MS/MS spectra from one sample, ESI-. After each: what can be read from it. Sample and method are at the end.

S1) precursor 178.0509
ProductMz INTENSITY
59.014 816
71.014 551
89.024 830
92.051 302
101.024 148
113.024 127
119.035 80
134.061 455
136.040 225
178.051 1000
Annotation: Composition C9H8NO3-; not identified further. Confidence 1.00.
Annotated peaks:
  59.014 C2H3O2- (C7H5NO lost)
  71.014 C3H3O2- (C6H5NO lost)
  89.024 C3H5O3- (C6H3N lost)
  92.051 C6H6N- (C3H2O3 lost)
  101.024 C4H5O3- (C5H3N lost)
  113.024 C5H5O3- (C4H3N lost)
  134.061 C8H8NO- (CO2 lost)
  136.040 C7H6NO2- (C2H2O lost)
  178.051 C9H8NO3- (precursor)

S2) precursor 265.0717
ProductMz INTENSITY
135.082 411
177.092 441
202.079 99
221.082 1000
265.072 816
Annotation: C13H13O6-; most likely C13H14O6 as [M-H]-. No structure assigned. Confidence 0.95.
Annotated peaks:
  135.082 C9H11O- (C4H2O5 lost)
  177.092 C11H13O2- (C2O4 lost)
  221.082 C12H13O4- (CO2 lost)
  265.072 C13H13O6- (precursor)

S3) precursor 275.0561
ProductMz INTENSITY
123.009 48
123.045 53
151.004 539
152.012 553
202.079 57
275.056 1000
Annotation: C14H11O6-; most likely C14H12O6 as [M-H]-. No structure assigned. Confidence 0.99.
Annotated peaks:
  123.045 C7H7O2- (C7H4O4 lost)
  152.012 C7H4O4-•
  275.056 C14H11O6- (precursor)

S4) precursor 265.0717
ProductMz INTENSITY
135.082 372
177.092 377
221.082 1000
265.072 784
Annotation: C13H13O6-; most likely C13H14O6 as [M-H]-. No structure assigned. Confidence 0.95.
Annotated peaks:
  135.082 C9H11O- (C4H2O5 lost)
  177.092 C11H13O2- (C2O4 lost)
  221.082 C12H13O4- (CO2 lost)
  265.072 C13H13O6- (precursor)

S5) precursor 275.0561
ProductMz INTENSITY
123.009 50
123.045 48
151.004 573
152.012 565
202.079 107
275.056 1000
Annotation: C14H11O6-; most likely C14H12O6 as [M-H]-. No structure assigned. Confidence 0.99.
Annotated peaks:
  123.045 C7H7O2- (C7H4O4 lost)
  152.012 C7H4O4-•
  275.056 C14H11O6- (precursor)

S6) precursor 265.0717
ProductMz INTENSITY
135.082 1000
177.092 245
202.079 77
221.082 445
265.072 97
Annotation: C13H13O6-; most likely C13H14O6 as [M-H]-. No structure assigned. Confidence 0.95.
Annotated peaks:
  135.082 C9H11O- (C4H2O5 lost)
  177.092 C11H13O2- (C2O4 lost)
  221.082 C12H13O4- (CO2 lost)
  265.072 C13H13O6- (precursor)

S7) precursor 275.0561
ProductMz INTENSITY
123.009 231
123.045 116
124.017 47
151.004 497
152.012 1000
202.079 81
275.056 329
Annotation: C14H11O6-; most likely C14H12O6 as [M-H]-. No structure assigned. Confidence 0.99.
Annotated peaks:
  123.045 C7H7O2- (C7H4O4 lost)
  152.012 C7H4O4-•
  275.056 C14H11O6- (precursor)

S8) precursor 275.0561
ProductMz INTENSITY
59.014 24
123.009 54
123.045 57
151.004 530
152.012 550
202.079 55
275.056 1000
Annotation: C14H11O6-; most likely C14H12O6 as [M-H]-. No structure assigned. Confidence 0.99.
Annotated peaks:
  59.014 C2H3O2-
  123.045 C7H7O2- (C7H4O4 lost)
  152.012 C7H4O4-•
  275.056 C14H11O6- (precursor)

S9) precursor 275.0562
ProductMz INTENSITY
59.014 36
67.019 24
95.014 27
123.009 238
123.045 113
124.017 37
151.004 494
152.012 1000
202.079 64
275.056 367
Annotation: C14H11O6-; most likely C14H12O6 as [M-H]-. No structure assigned. Confidence 0.99.
Annotated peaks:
  123.045 C7H7O2- (C7H4O4 lost)
  152.012 C7H4O4-•
  275.056 C14H11O6- (precursor)

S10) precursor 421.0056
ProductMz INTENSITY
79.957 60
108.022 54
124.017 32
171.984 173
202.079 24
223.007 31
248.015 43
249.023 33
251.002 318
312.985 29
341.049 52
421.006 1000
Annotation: C18H13O8S2-; most likely C18H14O8S2 as [M-H]-. No structure assigned. Likely class: Benzene and substituted derivatives. Confidence 1.00.
Ranked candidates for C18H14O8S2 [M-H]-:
  4-[4-(4-sulfophenoxy)phenoxy]benzenesulfonic acid, O=S(=O)(O)c1ccc(Oc2ccc(Oc3ccc(S(=O)(=O)O)cc3)cc2)cc1: 0.10
  O=S(=O)(c1cccc(S(=O)(=O)c2ccc(O)c(O)c2)c1)c1ccc(O)c(O)c1 (in silico): 0.04
  O=S(=O)(O)c1ccc(Oc2ccc(S(=O)(=O)c3ccc(O)c(O)c3)cc2)cc1 (in silico): 0.03
  something else: 0.83
Annotated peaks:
  108.022 C6H4O2-•
  171.984 C6H4O4S-•
  223.007 C10H7O4S- (C8H6O4S lost)
  248.015 C12H8O4S-•
  249.023 C12H9O4S- (C6H4O4S lost)
  251.002 C11H7O5S- (C7H6O3S lost)
  312.985 C12H9O6S2- (C6H4O2 lost)
  341.049 C18H13O5S- (SO3 lost)
  421.006 C18H13O8S2- (precursor)

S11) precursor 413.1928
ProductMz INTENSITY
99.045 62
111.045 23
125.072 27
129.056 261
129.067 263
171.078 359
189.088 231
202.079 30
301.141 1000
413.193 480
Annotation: C19H29N2O8-; most likely C19H30N2O8 as [M-H]-. No structure assigned. Confidence 0.97.
Annotated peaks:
  99.045 C5H7O2-
  129.056 C6H9O3-
  129.067 C5H9N2O2-
  171.078 C7H11N2O3-
  189.088 C7H13N2O4-
  301.141 C13H21N2O6- (C6H8O2 lost)
  413.193 C19H29N2O8- (precursor)

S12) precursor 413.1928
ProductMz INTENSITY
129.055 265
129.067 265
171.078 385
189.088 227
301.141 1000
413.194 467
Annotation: C19H29N2O8-; most likely C19H30N2O8 as [M-H]-. No structure assigned. Likely class: Carboxylic acids and derivatives. Confidence 0.97.
Annotated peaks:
  129.055 C6H9O3-
  129.067 C5H9N2O2-
  171.078 C7H11N2O3-
  189.088 C7H13N2O4-
  301.141 C13H21N2O6- (C6H8O2 lost)
  413.194 C19H29N2O8- (precursor)

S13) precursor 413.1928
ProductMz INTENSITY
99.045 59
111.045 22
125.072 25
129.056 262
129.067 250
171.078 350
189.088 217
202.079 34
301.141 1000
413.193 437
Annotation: C19H29N2O8-; most likely C19H30N2O8 as [M-H]-. No structure assigned. Confidence 0.97.
Annotated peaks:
  99.045 C5H7O2-
  129.056 C6H9O3-
  129.067 C5H9N2O2-
  171.078 C7H11N2O3-
  189.088 C7H13N2O4-
  301.141 C13H21N2O6- (C6H8O2 lost)
  413.193 C19H29N2O8- (precursor)

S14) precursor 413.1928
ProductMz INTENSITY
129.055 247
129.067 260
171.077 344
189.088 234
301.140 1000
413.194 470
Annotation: C19H29N2O8-; most likely C19H30N2O8 as [M-H]-. No structure assigned. Confidence 0.97.
Annotated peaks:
  129.055 C6H9O3-
  129.067 C5H9N2O2-
  171.077 C7H11N2O3-
  189.088 C7H13N2O4-
  301.140 C13H21N2O6- (C6H8O2 lost)
  413.194 C19H29N2O8- (precursor)

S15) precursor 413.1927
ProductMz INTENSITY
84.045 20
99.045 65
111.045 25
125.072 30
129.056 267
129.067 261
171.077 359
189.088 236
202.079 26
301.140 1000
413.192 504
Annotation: C19H29N2O8-; most likely C19H30N2O8 as [M-H]-. No structure assigned. Likely class: Carboxylic acids and derivatives. Confidence 0.97.
Annotated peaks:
  99.045 C5H7O2-
  129.056 C6H9O3-
  129.067 C5H9N2O2-
  171.077 C7H11N2O3-
  189.088 C7H13N2O4-
  301.140 C13H21N2O6- (C6H8O2 lost)
  413.192 C19H29N2O8- (precursor)

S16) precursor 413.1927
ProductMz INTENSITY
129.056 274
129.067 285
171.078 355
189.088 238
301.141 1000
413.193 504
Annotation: C19H29N2O8-; most likely C19H30N2O8 as [M-H]-. No structure assigned. Confidence 0.97.
Annotated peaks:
  129.056 C6H9O3-
  129.067 C5H9N2O2-
  171.078 C7H11N2O3-
  189.088 C7H13N2O4-
  301.141 C13H21N2O6- (C6H8O2 lost)
  413.193 C19H29N2O8- (precursor)

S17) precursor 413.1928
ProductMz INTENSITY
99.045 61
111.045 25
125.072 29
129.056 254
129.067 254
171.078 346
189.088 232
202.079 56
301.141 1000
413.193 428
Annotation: C19H29N2O8-; most likely C19H30N2O8 as [M-H]-. No structure assigned. Likely class: Carboxylic acids and derivatives. Confidence 0.97.
Annotated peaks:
  99.045 C5H7O2-
  129.056 C6H9O3-
  129.067 C5H9N2O2-
  171.078 C7H11N2O3-
  189.088 C7H13N2O4-
  301.141 C13H21N2O6- (C6H8O2 lost)
  413.193 C19H29N2O8- (precursor)

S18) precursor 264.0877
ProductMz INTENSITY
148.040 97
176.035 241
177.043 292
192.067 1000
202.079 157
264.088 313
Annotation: C13H14NO5-; most likely C13H15NO5 as [M-H]-. No structure assigned. Confidence 0.95.
Ranked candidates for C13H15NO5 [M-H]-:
  COc1cc(C=CC(=O)NCCC(=O)O)ccc1O (in silico): 0.13
  something else: 0.87
Annotated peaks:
  148.040 C8H6NO2- (C5H8O3 lost)
  176.035 C9H6NO3- (C4H8O2 lost)
  177.043 C9H7NO3-•
  192.067 C10H10NO3- (C3H4O2 lost)
  264.088 C13H14NO5- (precursor)

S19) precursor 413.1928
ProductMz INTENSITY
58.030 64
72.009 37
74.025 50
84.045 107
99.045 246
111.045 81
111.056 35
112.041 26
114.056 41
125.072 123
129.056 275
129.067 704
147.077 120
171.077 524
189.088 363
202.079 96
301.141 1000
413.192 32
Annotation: C19H29N2O8-; most likely C19H30N2O8 as [M-H]-. No structure assigned. Likely class: Carboxylic acids and derivatives. Confidence 0.97.
Annotated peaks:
  58.030 C2H4NO-
  74.025 C2H4NO2-
  84.045 C4H6NO-
  99.045 C5H7O2-
  111.045 C6H7O2-
  114.056 C5H8NO2-
  125.072 C6H9N2O-
  129.056 C6H9O3-
  129.067 C5H9N2O2-
  147.077 C5H11N2O3-
  171.077 C7H11N2O3-
  189.088 C7H13N2O4-
  301.141 C13H21N2O6- (C6H8O2 lost)
  413.192 C19H29N2O8- (precursor)

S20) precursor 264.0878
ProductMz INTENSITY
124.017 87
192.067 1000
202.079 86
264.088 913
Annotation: C13H14NO5-; most likely C13H15NO5 as [M-H]-. No structure assigned. Confidence 0.91.
Annotated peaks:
  192.067 C10H10NO3- (C3H4O2 lost)
  264.088 C13H14NO5- (precursor)

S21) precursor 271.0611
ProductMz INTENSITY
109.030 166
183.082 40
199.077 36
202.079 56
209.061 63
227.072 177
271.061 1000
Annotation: C15H11O5-; most likely C15H12O5 as [M-H]-. No structure assigned. Confidence 0.99.
Ranked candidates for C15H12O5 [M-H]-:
  Isopestacin, Cc1cc(O)c2c(c1)C(c1c(O)cccc1O)OC2=O: 0.06
  Cc1cc(O)c2c(c1)C(=O)OC2c1c(O)cccc1O: 0.05
  something else: 0.89
Annotated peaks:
  109.030 C6H5O2- (C9H6O3 lost)
  183.082 C13H11O- (C2O4 lost)
  199.077 C13H11O2- (C2O3 lost)
  209.061 C14H9O2- (CH2O3 lost)
  227.072 C14H11O3- (CO2 lost)
  271.061 C15H11O5- (precursor)

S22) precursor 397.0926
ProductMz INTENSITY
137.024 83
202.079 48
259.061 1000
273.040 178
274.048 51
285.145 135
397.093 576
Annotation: Best ion formula, uncertain: C21H17O8-. Confidence 0.87.
Ranked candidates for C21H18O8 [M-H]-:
  Cc1cc(O)c(O)c2c(O)c(=O)cc(C3Oc4cc(O)cc(O)c4CC3O)cc12: 0.20
  Oc1cc(O)c2c(c1)OC(c1cc(O)c(O)c(-c3cc(O)ccc3O)c1)C(O)C2: 0.06
  something else: 0.74
Annotated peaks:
  137.024 C7H5O3-
  259.061 C14H11O5- (C7H6O3 lost)
  273.040 C14H9O6- (C7H8O2 lost)
  397.093 C21H17O8- (precursor)

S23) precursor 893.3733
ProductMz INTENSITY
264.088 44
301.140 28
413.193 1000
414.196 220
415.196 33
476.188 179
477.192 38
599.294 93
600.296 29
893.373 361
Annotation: Unassigned.

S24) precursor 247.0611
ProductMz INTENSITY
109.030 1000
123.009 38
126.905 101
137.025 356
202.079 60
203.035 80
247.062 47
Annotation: Composition C13H11O5-; not identified further. Confidence 1.00.
Annotated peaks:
  109.030 C6H5O2- (C7H6O3 lost)
  137.025 C7H5O3- (C6H6O2 lost)
  203.035 C11H7O4- (C2H4O lost)
  247.062 C13H11O5- (precursor)

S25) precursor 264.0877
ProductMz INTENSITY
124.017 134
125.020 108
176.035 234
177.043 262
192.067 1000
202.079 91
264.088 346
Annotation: C13H14NO5-; most likely C13H15NO5 as [M-H]-. No structure assigned. Confidence 0.95.
Ranked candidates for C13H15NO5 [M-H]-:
  COc1cc(C=CC(=O)NCCC(=O)O)ccc1O (in silico): 0.13
  something else: 0.87
Annotated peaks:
  124.017 C6H4O3-•
  176.035 C9H6NO3- (C4H8O2 lost)
  177.043 C9H7NO3-•
  192.067 C10H10NO3- (C3H4O2 lost)
  264.088 C13H14NO5- (precursor)
